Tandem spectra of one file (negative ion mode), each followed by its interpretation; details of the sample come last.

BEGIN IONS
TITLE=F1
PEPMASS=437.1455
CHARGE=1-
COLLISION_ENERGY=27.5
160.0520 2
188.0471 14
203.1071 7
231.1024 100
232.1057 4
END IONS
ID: C21H25O10-; most likely C21H26O10 as [M-H]-. No structure assigned. (p = 0.93).
Peaks:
- m/z 231.1024 C14H15O3-
- m/z 203.1071 C13H15O2-

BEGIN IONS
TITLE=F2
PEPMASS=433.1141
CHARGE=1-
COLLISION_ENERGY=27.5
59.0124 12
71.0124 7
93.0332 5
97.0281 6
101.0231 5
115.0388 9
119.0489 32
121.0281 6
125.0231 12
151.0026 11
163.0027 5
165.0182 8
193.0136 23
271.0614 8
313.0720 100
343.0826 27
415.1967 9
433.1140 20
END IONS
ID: Hemiphloin, C21H22O10, [M-H]-, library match (level 2). SMILES O=C1CC(c2ccc(O)cc2)Oc2cc(O)c(C3OC(CO)C(O)C(O)C3O)c(O)c21. Class: Flavonoids.
Peaks:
- m/z 433.1140 C21H21O10- (precursor)
- m/z 343.0826 C18H15O7- (loss of C3H6O3)
- m/z 313.0720 C17H13O6-
- m/z 271.0614 C15H11O5- (piece *c1c(O)cc2c(c1O)C(=O)CC(c1ccc(O)cc1)O2)
- m/z 193.0136 C9H5O5-

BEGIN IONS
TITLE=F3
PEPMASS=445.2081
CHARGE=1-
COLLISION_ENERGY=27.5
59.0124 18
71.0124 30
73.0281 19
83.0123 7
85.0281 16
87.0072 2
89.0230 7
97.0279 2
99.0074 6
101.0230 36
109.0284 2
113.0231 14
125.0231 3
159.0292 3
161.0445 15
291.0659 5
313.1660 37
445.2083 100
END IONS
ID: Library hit: CC1(C)C2CC=C(COC3OC(COC4OCC(O)(CO)C4O)C(O)C(O)C3O)C1C2; C21H34O10; [M-H]-. Isomers are not excluded. Belongs to Prenol lipids.
Peaks:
- m/z 445.2083 C21H33O10- (precursor)
- m/z 313.1660 C16H25O6-
- m/z 159.0292 C6H7O5-

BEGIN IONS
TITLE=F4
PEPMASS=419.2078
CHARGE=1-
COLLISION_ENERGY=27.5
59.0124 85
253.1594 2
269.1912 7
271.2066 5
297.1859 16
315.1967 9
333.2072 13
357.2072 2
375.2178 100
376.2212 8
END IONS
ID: C23H31O7-; most likely C23H32O7 as [M-H]-. No structure assigned. (p = 0.98).
Peaks:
- m/z 375.2178 C22H31O5- (loss of CO2)
- m/z 333.2072 C20H29O4- (loss of C3H2O3)
- m/z 315.1967 C20H27O3-
- m/z 297.1859 C20H25O2-
- m/z 271.2066 C19H27O-
- m/z 269.1912 C19H25O-

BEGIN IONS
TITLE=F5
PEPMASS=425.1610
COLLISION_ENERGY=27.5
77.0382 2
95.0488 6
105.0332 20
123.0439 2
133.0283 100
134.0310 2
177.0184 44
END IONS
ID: No annotation.

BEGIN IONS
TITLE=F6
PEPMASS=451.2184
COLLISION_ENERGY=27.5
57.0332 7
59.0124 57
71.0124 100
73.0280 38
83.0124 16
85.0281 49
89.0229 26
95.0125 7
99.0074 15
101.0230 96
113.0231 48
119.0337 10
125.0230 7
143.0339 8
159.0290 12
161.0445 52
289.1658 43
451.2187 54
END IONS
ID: Unknown.

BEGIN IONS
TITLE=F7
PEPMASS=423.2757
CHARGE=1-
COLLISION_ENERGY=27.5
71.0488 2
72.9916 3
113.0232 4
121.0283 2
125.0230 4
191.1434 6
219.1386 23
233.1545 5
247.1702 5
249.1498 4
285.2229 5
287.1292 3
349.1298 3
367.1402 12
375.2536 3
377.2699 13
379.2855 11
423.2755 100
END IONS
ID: Composition C24H39O6-; not identified further. Class: Fatty Acyls. (p = 1.00).
Peaks:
- m/z 423.2755 C24H39O6- (precursor)
- m/z 379.2855 C23H39O4- (loss of CO2)
- m/z 377.2699 C23H37O4- (loss of CH2O2)
- m/z 375.2536 C23H35O4- (loss of CH4O2)
- m/z 285.2229 C20H29O-
- m/z 249.1498 C15H21O3-
- m/z 247.1702 C16H23O2-
- m/z 233.1545 C15H21O2-
- m/z 219.1386 C14H19O2-

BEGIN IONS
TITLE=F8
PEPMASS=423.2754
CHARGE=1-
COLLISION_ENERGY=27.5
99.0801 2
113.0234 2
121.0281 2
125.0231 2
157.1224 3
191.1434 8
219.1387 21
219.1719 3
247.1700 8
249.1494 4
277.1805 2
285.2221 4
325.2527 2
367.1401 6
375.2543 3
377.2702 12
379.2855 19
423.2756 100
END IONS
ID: Composition C24H39O6-; not identified further. Class: Fatty Acyls. (p = 1.00).
Peaks:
- m/z 423.2756 C24H39O6- (precursor)
- m/z 379.2855 C23H39O4- (loss of CO2)
- m/z 377.2702 C23H37O4- (loss of CH2O2)
- m/z 375.2543 C23H35O4- (loss of CH4O2)
- m/z 285.2221 C20H29O-
- m/z 277.1805 C17H25O3-
- m/z 249.1494 C15H21O3-
- m/z 247.1700 C16H23O2-
- m/z 219.1387 C14H19O2-
- m/z 191.1434 C13H19O-

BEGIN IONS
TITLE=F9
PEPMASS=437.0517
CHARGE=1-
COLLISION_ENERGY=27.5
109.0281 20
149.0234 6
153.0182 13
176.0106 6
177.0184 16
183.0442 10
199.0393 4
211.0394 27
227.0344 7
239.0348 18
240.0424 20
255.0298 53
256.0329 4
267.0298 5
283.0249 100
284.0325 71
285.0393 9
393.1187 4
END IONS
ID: C22H13O10-; most likely C22H14O10 as [M-H]-. No structure assigned. (p = 0.95).
Peaks:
- m/z 284.0325 C15H8O6-•
- m/z 240.0424 C14H8O4-•
- m/z 227.0344 C13H7O4-
- m/z 211.0394 C13H7O3-

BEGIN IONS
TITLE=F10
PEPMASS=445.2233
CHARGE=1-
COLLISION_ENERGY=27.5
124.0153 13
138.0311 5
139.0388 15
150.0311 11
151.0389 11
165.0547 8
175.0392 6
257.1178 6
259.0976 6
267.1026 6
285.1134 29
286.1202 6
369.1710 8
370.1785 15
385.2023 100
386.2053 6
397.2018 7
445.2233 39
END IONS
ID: Composition C25H33O7-; not identified further. (p = 0.98).
Peaks:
- m/z 445.2233 C25H33O7- (precursor)
- m/z 397.2018 C24H29O5- (loss of CH4O2)
- m/z 385.2023 C23H29O5- (loss of C2H4O2)
- m/z 370.1785 C22H26O5-•
- m/z 369.1710 C22H25O5- (loss of C3H8O2)
- m/z 285.1134 C17H17O4-
- m/z 267.1026 C17H15O3-
- m/z 259.0976 C15H15O4-
- m/z 257.1178 C16H17O3-

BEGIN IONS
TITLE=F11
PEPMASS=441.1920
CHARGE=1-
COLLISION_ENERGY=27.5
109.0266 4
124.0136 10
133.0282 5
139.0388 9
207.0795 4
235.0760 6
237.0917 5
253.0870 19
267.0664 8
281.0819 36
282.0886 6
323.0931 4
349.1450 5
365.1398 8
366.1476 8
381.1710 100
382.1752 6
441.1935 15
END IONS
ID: Composition C25H29O7-; not identified further. (p = 0.94).
Peaks:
- m/z 441.1935 C25H29O7- (precursor)
- m/z 381.1710 C23H25O5- (loss of C2H4O2)
- m/z 365.1398 C22H21O5- (loss of C3H8O2)
- m/z 349.1450 C22H21O4- (loss of C3H8O3)
- m/z 281.0819 C17H13O4-
- m/z 267.0664 C16H11O4-
- m/z 253.0870 C16H13O3-
- m/z 237.0917 C16H13O2-
- m/z 235.0760 C16H11O2-

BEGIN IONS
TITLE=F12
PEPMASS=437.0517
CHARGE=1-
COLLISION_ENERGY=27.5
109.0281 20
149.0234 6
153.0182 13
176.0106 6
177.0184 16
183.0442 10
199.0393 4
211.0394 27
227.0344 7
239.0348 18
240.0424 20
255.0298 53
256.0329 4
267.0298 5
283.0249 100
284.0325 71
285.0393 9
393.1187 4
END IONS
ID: C22H13O10-; most likely C22H14O10 as [M-H]-. No structure assigned. (p = 0.95).
Peaks:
- m/z 284.0325 C15H8O6-•
- m/z 240.0424 C14H8O4-•
- m/z 227.0344 C13H7O4-
- m/z 211.0394 C13H7O3-

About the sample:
Organism listed for the study: Ginkgo biloba
Acquired on: Q Exactive
Project: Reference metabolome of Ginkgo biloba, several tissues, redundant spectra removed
